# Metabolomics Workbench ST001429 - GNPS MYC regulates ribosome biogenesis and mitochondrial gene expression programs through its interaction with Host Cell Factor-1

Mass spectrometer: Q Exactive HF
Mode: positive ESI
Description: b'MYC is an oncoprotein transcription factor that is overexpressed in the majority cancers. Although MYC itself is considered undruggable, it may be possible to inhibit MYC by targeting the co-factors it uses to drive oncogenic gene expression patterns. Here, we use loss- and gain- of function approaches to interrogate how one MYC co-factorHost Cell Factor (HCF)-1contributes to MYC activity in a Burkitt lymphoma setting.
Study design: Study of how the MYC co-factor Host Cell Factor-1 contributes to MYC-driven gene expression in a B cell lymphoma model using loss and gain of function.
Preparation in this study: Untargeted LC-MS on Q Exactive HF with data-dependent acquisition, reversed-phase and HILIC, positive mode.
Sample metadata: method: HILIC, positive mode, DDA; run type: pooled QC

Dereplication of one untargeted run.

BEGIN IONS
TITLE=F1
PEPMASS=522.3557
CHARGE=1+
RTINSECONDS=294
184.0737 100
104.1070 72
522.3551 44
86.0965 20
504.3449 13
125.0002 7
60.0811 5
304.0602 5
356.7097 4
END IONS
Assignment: lysophosphatidylcholine; LPC 18:1; C26H52NO7P; [M+H]+.
Peaks:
  522.3551: precursor
  504.3449: C26H51NO6P+ (H2O lost)
  184.0737: C5H15NO4P+
  125.0002: C2H6O4P+
  104.1070: C5H14NO+
  86.0965: C5H12N+
  60.0811: C3H10N+

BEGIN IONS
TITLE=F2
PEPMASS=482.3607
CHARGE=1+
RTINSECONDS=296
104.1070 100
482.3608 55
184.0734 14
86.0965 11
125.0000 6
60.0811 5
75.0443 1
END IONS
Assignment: LPC O-16:0, C24H52NO6P, [M+H]+ (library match). Class: ether lysophosphatidylcholine.
Peaks:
  482.3608: precursor
  184.0734: C5H15NO4P+
  125.0000: C2H6O4P+
  104.1070: C5H14NO+
  86.0965: C5H12N+
  75.0443: C3H7O2+
  60.0811: C3H10N+

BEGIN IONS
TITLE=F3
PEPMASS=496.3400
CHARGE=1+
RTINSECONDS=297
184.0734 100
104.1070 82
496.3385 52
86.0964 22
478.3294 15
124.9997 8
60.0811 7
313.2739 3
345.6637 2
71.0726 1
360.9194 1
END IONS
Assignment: [M+H]+ of LPC 16:0, C24H50NO7P (rule-based lipid annotation).
Peaks:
  496.3385: precursor
  478.3294: C24H49NO6P+ (H2O lost)
  184.0734: C5H15NO4P+
  124.9997: C2H6O4P+
  104.1070: C5H14NO+
  86.0964: C5H12N+
  60.0811: C3H10N+

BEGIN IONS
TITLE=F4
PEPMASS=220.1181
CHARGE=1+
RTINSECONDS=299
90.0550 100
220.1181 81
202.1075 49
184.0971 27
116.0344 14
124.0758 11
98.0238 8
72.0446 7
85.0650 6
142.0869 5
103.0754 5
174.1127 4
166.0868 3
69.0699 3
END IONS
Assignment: Level 2: pantothenic acid | C9H17NO5 | [M+H]+ | CC(C)(CO)C(O)C(=O)NCCC(=O)O. Class: Organooxygen compounds.
Peaks:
  220.1181: precursor
  202.1075: C9H16NO4+ (H2O lost)
  184.0971: C9H14NO3+ (2 H2O lost)
  174.1127: C8H16NO3+ (CH2O2 lost)
  166.0868: C9H12NO2+ (3 H2O lost)
  142.0869: C7H12NO2+ (C2H6O3 lost)
  124.0758: C7H10NO+ (C2H8O4 lost)
  116.0344: C4H6NO3+ (C5H12O2 lost)
  103.0754: C5H11O2+ (C4H7NO3 lost)
  98.0238: C4H4NO2+ (C5H14O3 lost)
  90.0550: C3H8NO2+ (C6H10O3 lost)
  85.0650: C5H9O+ (C4H9NO4 lost)
  72.0446: C3H6NO+ (C6H12O4 lost)
  69.0699: C5H9+ (C4H9NO5 lost)

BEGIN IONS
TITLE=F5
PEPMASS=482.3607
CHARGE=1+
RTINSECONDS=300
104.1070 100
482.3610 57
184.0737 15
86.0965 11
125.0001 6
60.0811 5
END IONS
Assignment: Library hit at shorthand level: LPC O-16:0 | C24H52NO6P | [M+H]+. Belongs to ether lysophosphatidylcholine.
Peaks:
  482.3610: precursor
  184.0737: C5H15NO4P+
  125.0001: C2H6O4P+
  104.1070: C5H14NO+
  86.0965: C5H12N+
  60.0811: C3H10N+

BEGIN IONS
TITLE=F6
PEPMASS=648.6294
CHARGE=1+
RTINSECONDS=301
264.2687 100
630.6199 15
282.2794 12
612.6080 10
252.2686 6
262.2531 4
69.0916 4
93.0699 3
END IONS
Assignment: Fragments are those of a ceramide. Mass fits Cer 18:1;O2/24:1, C42H81NO3, as [M+H]+.
Peaks:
  630.6199: C42H80NO2+ (H2O lost)
  612.6080: C42H78NO+ (2 H2O lost)
  282.2794: C18H36NO+
  264.2687: C18H34N+
  262.2531: C18H32N+
  252.2686: C17H34N+

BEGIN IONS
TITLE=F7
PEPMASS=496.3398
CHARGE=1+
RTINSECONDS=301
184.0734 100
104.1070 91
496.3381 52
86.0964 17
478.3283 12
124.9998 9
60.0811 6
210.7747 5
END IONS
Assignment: [M+H]+ of LPC 16:0, C24H50NO7P (rule-based lipid annotation).
Peaks:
  496.3381: precursor
  478.3283: C24H49NO6P+ (H2O lost)
  184.0734: C5H15NO4P+
  124.9998: C2H6O4P+
  104.1070: C5H14NO+
  86.0964: C5H12N+
  60.0811: C3H10N+

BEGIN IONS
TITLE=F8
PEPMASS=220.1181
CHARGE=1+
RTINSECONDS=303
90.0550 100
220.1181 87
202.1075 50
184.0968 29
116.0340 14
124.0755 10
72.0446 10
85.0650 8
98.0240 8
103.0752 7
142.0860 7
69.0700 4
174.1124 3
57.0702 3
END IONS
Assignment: pantothenic acid, C9H17NO5, [M+H]+, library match (level 2). SMILES CC(C)(CO)C(O)C(=O)NCCC(=O)O. Compound class: Organic oxygen compounds / Organooxygen compounds.
Peaks:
  220.1181: precursor
  202.1075: C9H16NO4+ (H2O lost)
  184.0968: C9H14NO3+ (2 H2O lost)
  174.1124: C8H16NO3+ (CH2O2 lost)
  142.0860: C7H12NO2+ (C2H6O3 lost)
  124.0755: C7H10NO+ (C2H8O4 lost)
  116.0340: C4H6NO3+ (C5H12O2 lost)
  103.0752: C5H11O2+ (C4H7NO3 lost)
  98.0240: C4H4NO2+ (C5H14O3 lost)
  90.0550: C3H8NO2+ (C6H10O3 lost)
  85.0650: C5H9O+ (C4H9NO4 lost)
  72.0446: C3H6NO+ (C6H12O4 lost)
  69.0700: C5H9+ (C4H9NO5 lost)
  57.0702: C4H9+ (C5H9NO5 lost)

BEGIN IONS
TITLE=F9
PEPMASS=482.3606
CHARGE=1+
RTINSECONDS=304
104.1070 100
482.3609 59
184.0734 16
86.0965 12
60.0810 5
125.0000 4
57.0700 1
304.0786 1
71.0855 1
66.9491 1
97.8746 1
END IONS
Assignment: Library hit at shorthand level: LPC O-16:0 | C24H52NO6P | [M+H]+. Belongs to ether lysophosphatidylcholine.
Peaks:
  482.3609: precursor
  184.0734: C5H15NO4P+
  125.0000: C2H6O4P+
  104.1070: C5H14NO+
  86.0965: C5H12N+
  71.0855: C5H11+
  60.0810: C3H10N+
  57.0700: C4H9+

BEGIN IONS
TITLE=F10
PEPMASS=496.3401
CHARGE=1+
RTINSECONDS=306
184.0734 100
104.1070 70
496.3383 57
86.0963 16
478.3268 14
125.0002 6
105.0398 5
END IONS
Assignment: Lipid: LPC 16:0 (C24H50NO7P, [M+H]+).
Peaks:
  496.3383: precursor
  184.0734: C5H15NO4P+
  125.0002: C2H6O4P+
  104.1070: C5H14NO+
  86.0963: C5H12N+

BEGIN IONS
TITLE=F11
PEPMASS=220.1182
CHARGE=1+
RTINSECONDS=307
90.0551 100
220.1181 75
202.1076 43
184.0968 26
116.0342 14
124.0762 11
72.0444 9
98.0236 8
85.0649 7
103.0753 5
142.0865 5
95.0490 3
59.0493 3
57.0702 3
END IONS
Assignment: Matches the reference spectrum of pantothenic acid. Formula C9H17NO5, ion [M+H]+, structure CC(C)(CO)C(O)C(=O)NCCC(=O)O. (Organic oxygen compounds > Organooxygen compounds).
Peaks:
  220.1181: precursor
  202.1076: C9H16NO4+ (H2O lost)
  184.0968: C9H14NO3+ (2 H2O lost)
  142.0865: C7H12NO2+ (C2H6O3 lost)
  124.0762: C7H10NO+ (C2H8O4 lost)
  116.0342: C4H6NO3+ (C5H12O2 lost)
  103.0753: C5H11O2+ (C4H7NO3 lost)
  98.0236: C4H4NO2+ (C5H14O3 lost)
  95.0490: C6H7O+ (C3H11NO4 lost)
  90.0551: C3H8NO2+ (C6H10O3 lost)
  85.0649: C5H9O+ (C4H9NO4 lost)
  72.0444: C3H6NO+ (C6H12O4 lost)
  59.0493: C3H7O+ (C6H11NO4 lost)
  57.0702: C4H9+ (C5H9NO5 lost)

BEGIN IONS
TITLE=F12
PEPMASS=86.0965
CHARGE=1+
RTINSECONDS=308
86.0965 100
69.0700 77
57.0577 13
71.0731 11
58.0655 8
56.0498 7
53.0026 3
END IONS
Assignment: Composition C5H12N+; not identified further. Possibly formed in the source.
Peaks:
  86.0965: precursor
  69.0700: C5H9+ (NH3 lost)
  58.0655: C3H8N+ (C2H4 lost)
  56.0498: C3H6N+ (C2H6 lost)

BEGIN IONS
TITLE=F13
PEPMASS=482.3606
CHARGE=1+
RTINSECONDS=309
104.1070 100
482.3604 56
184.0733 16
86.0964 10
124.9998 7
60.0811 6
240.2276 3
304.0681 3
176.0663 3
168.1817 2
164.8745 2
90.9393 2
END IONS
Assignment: C24H52NO6P, seen as [M+H]+: LPC O-16:0. Compound class: ether lysophosphatidylcholine.
Peaks:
  482.3604: precursor
  184.0733: C5H15NO4P+
  124.9998: C2H6O4P+
  104.1070: C5H14NO+
  86.0964: C5H12N+
  60.0811: C3H10N+

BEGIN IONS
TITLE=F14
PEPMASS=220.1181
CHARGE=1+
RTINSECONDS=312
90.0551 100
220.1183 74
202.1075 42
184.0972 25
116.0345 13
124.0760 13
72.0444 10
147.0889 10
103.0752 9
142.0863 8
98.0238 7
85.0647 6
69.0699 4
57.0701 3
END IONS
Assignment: Putatively pantothenic acid (C9H17NO5, [M+H]+): C(O)(C(=O)NCCC(=O)O)C(C)(C)CO. Compound class: Organic oxygen compounds > Organooxygen compounds.
Peaks:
  220.1183: precursor
  202.1075: C9H16NO4+ (H2O lost)
  184.0972: C9H14NO3+ (2 H2O lost)
  142.0863: C7H12NO2+ (C2H6O3 lost)
  124.0760: C7H10NO+ (C2H8O4 lost)
  116.0345: C4H6NO3+ (C5H12O2 lost)
  103.0752: C5H11O2+ (C4H7NO3 lost)
  98.0238: C4H4NO2+ (C5H14O3 lost)
  90.0551: C3H8NO2+ (C6H10O3 lost)
  85.0647: C5H9O+ (C4H9NO4 lost)
  72.0444: C3H6NO+ (C6H12O4 lost)
  69.0699: C5H9+ (C4H9NO5 lost)
  57.0701: C4H9+ (C5H9NO5 lost)

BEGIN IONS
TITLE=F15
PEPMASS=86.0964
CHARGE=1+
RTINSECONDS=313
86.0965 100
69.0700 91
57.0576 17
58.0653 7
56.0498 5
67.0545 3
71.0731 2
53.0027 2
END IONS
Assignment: Composition C5H12N+; not identified further.
Peaks:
  86.0965: precursor
  69.0700: C5H9+ (NH3 lost)
  58.0653: C3H8N+ (C2H4 lost)
  56.0498: C3H6N+ (C2H6 lost)

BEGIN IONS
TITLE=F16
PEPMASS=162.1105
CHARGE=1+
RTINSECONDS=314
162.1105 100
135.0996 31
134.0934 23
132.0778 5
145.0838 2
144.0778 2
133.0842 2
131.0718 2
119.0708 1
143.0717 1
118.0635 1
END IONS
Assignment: No confident match or formula.

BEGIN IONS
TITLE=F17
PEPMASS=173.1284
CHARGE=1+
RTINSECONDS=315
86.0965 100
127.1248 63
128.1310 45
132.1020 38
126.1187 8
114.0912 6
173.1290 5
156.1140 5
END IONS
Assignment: Composition C8H17N2O2+; not identified further. Class: Carboxylic acids and derivatives.
Peaks:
  173.1290: precursor
  132.1020: C6H14NO2+ (C2H3N lost)
  114.0912: C6H12NO+ (C2H5NO lost)
  86.0965: C5H12N+ (C3H5NO2 lost)

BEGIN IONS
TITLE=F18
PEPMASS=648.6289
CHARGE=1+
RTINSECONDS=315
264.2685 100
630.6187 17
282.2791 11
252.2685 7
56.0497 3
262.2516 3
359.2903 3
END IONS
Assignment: ceramide; Cer 18:1;O2/24:1; C42H81NO3; [M+H]+.
Peaks:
  630.6187: C42H80NO2+ (H2O lost)
  282.2791: C18H36NO+
  264.2685: C18H34N+
  252.2685: C17H34N+

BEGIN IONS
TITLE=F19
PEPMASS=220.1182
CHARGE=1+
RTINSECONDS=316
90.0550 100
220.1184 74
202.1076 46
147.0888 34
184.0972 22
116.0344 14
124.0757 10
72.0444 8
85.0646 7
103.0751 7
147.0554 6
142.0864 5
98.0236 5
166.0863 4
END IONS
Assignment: Putatively pantothenic acid (C9H17NO5, [M+H]+): CC(C)(CO)C(O)C(=O)NCCC(=O)O. Compound class: Organooxygen compounds.
Peaks:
  220.1184: precursor
  202.1076: C9H16NO4+ (H2O lost)
  184.0972: C9H14NO3+ (2 H2O lost)
  166.0863: C9H12NO2+ (3 H2O lost)
  142.0864: C7H12NO2+ (C2H6O3 lost)
  124.0757: C7H10NO+ (C2H8O4 lost)
  116.0344: C4H6NO3+ (C5H12O2 lost)
  103.0751: C5H11O2+ (C4H7NO3 lost)
  98.0236: C4H4NO2+ (C5H14O3 lost)
  90.0550: C3H8NO2+ (C6H10O3 lost)
  85.0646: C5H9O+ (C4H9NO4 lost)
  72.0444: C3H6NO+ (C6H12O4 lost)

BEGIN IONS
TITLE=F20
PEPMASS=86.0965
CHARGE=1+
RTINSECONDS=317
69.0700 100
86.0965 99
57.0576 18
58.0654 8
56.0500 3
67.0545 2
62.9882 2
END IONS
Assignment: Composition C5H12N+; not identified further.
Peaks:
  86.0965: precursor
  69.0700: C5H9+ (NH3 lost)
  58.0654: C3H8N+ (C2H4 lost)

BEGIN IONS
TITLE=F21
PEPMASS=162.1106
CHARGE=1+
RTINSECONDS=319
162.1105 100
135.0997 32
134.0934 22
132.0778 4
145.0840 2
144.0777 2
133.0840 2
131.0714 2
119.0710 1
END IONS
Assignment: Not annotated.

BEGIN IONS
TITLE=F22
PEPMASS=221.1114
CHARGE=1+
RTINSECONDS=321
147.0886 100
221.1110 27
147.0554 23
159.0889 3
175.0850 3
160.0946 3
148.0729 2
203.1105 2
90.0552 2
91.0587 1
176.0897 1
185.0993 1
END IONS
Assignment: Unknown.

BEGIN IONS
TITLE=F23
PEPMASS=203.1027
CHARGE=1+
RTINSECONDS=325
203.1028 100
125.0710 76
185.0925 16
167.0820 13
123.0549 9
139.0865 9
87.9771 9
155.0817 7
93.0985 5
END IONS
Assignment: Composition C8H15N2O4+; not identified further.
Peaks:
  203.1028: precursor
  185.0925: C8H13N2O3+ (H2O lost)
  167.0820: C8H11N2O2+ (2 H2O lost)
  155.0817: C7H11N2O2+ (CH4O2 lost)
  139.0865: C7H11N2O+ (CH2O2 + H2O lost)
  125.0710: C6H9N2O+ (C2H6O3 lost)
  123.0549: C6H7N2O+ (C2H8O3 lost)

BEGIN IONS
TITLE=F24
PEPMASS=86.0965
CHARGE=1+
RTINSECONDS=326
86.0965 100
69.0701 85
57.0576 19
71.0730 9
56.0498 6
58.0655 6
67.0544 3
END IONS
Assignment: Composition C5H12N+; not identified further.
Peaks:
  86.0965: precursor
  69.0701: C5H9+ (NH3 lost)
  58.0655: C3H8N+ (C2H4 lost)
  56.0498: C3H6N+ (C2H6 lost)

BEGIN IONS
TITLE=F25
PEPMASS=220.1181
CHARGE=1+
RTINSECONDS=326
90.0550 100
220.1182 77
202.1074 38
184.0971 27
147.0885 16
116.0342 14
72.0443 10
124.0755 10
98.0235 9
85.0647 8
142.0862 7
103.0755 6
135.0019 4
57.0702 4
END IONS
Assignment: Neutral formula C9H17NO5 ([M+H]+); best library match pantothenic acid, SMILES CC(C)(CO)C(O)C(=O)NCCC(=O)O. Compound class: Organooxygen compounds.
Peaks:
  220.1182: precursor
  202.1074: C9H16NO4+ (H2O lost)
  184.0971: C9H14NO3+ (2 H2O lost)
  142.0862: C7H12NO2+ (C2H6O3 lost)
  124.0755: C7H10NO+ (C2H8O4 lost)
  116.0342: C4H6NO3+ (C5H12O2 lost)
  103.0755: C5H11O2+ (C4H7NO3 lost)
  98.0235: C4H4NO2+ (C5H14O3 lost)
  90.0550: C3H8NO2+ (C6H10O3 lost)
  85.0647: C5H9O+ (C4H9NO4 lost)
  72.0443: C3H6NO+ (C6H12O4 lost)
  57.0702: C4H9+ (C5H9NO5 lost)

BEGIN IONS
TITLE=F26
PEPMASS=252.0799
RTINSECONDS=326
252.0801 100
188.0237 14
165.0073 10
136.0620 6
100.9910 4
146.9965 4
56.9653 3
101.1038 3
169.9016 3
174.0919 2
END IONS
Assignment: No annotation.

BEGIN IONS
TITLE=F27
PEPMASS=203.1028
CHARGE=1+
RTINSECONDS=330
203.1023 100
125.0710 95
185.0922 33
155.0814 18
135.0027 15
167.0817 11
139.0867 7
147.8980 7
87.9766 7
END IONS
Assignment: Composition C8H15N2O4+; not identified further.
Peaks:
  203.1023: precursor
  185.0922: C8H13N2O3+ (H2O lost)
  167.0817: C8H11N2O2+ (2 H2O lost)
  155.0814: C7H11N2O2+ (CH4O2 lost)
  139.0867: C7H11N2O+ (CH2O2 + H2O lost)
  125.0710: C6H9N2O+ (C2H6O3 lost)

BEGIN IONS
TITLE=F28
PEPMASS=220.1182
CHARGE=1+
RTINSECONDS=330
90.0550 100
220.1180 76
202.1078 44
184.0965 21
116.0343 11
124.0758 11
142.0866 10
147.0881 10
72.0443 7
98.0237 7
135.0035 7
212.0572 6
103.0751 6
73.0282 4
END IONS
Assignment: [M+H]+ of pantothenic acid (C9H17NO5); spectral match. CC(C)(CO)C(O)C(=O)NCCC(=O)O. Class: Organic oxygen compounds / Organooxygen compounds.
Peaks:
  220.1180: precursor
  202.1078: C9H16NO4+ (H2O lost)
  184.0965: C9H14NO3+ (2 H2O lost)
  124.0758: C7H10NO+ (C2H8O4 lost)
  116.0343: C4H6NO3+ (C5H12O2 lost)
  103.0751: C5H11O2+ (C4H7NO3 lost)
  98.0237: C4H4NO2+ (C5H14O3 lost)
  90.0550: C3H8NO2+ (C6H10O3 lost)
  72.0443: C3H6NO+ (C6H12O4 lost)

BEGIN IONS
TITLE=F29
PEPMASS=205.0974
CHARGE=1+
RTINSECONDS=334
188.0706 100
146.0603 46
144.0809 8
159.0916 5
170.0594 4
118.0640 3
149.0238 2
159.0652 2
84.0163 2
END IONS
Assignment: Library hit: Tryptophan; C11H12N2O2; [M+H]+; NC(Cc1c[nH]c2ccccc12)C(=O)O. Could also be O=C(O)CNCc1c[nH]c2ccccc12. (Indoles and derivatives).
Peaks:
  188.0706: C11H10NO2+ (NH3 lost)
  170.0594: C11H8NO+ (H2O + NH3 lost)
  159.0916: C10H11N2+ (CH2O2 lost)
  146.0603: C9H8NO+ (C2H5NO lost)
  144.0809: C10H10N+ (CH3NO2 lost)

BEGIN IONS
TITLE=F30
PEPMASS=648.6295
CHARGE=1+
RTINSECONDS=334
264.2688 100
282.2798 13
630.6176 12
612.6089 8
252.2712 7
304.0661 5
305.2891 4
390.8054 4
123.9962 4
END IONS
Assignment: Fragments are those of a ceramide. Mass fits Cer 18:1;O2/24:1, C42H81NO3, as [M+H]+.
Peaks:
  630.6176: C42H80NO2+ (H2O lost)
  612.6089: C42H78NO+ (2 H2O lost)
  282.2798: C18H36NO+
  264.2688: C18H34N+

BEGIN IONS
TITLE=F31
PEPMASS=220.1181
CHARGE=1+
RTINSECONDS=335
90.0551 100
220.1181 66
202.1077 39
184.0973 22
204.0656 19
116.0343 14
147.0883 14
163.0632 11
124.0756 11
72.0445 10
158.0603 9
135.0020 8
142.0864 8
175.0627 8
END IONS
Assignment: Level 3: C9H17NO5 | [M+H]+ | pantothenic acid or isomer | CC(C)(CO)C(O)C(=O)NCCC(=O)O. Class: Organic oxygen compounds > Organooxygen compounds.
Peaks:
  220.1181: precursor
  202.1077: C9H16NO4+ (H2O lost)
  184.0973: C9H14NO3+ (2 H2O lost)
  142.0864: C7H12NO2+ (C2H6O3 lost)
  124.0756: C7H10NO+ (C2H8O4 lost)
  116.0343: C4H6NO3+ (C5H12O2 lost)
  90.0551: C3H8NO2+ (C6H10O3 lost)
  72.0445: C3H6NO+ (C6H12O4 lost)

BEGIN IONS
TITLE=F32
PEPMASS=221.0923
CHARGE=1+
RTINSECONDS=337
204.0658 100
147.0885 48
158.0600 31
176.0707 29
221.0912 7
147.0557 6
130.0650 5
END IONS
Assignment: C11H13N2O3+; most likely C11H12N2O3 as [M+H]+. No structure assigned.
Candidates, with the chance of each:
  5-hydroxy-l-tryptophan, NC(Cc1c[nH]c2ccc(O)cc12)C(=O)O as [M+H]+, p=10%
  Indole-3-pyrubate, O=C(O)C(=O)Cc1c[nH]c2ccccc12 as [M+NH4]+, p=8%
  Oxindolylalanine, NC(CC1C(=O)Nc2ccccc21)C(=O)O as [M+H]+, p=5%
  other, p=77%
Peaks:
  221.0912: precursor
  204.0658: C11H10NO3+ (NH3 lost)
  176.0707: C10H10NO2+ (CH3NO lost)
  158.0600: C10H8NO+ (CH5NO2 lost)
  147.0557: C8H7N2O+ (C3H6O2 lost)
  130.0650: C9H8N+ (C2H5NO3 lost)

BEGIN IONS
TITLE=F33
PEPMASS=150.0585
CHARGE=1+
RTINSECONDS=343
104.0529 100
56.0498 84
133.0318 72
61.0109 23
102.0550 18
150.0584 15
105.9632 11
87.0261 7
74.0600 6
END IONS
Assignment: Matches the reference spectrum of Methionine. Formula C5H11NO2S, ion [M+H]+, structure CSCCC(N)C(=O)O. Belongs to Organic acids and derivatives > Carboxylic acids and derivatives.
Peaks:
  150.0584: precursor
  133.0318: C5H9O2S+ (NH3 lost)
  104.0529: C4H10NS+ (CH2O2 lost)
  102.0550: C4H8NO2+ (CH4S lost)
  87.0261: C4H7S+ (CH5NO2 lost)
  74.0600: C3H8NO+ (C2H4OS lost)
  61.0109: C2H5S+ (C3H7NO2 lost)
  56.0498: C3H6N+ (C2H6O2S lost)
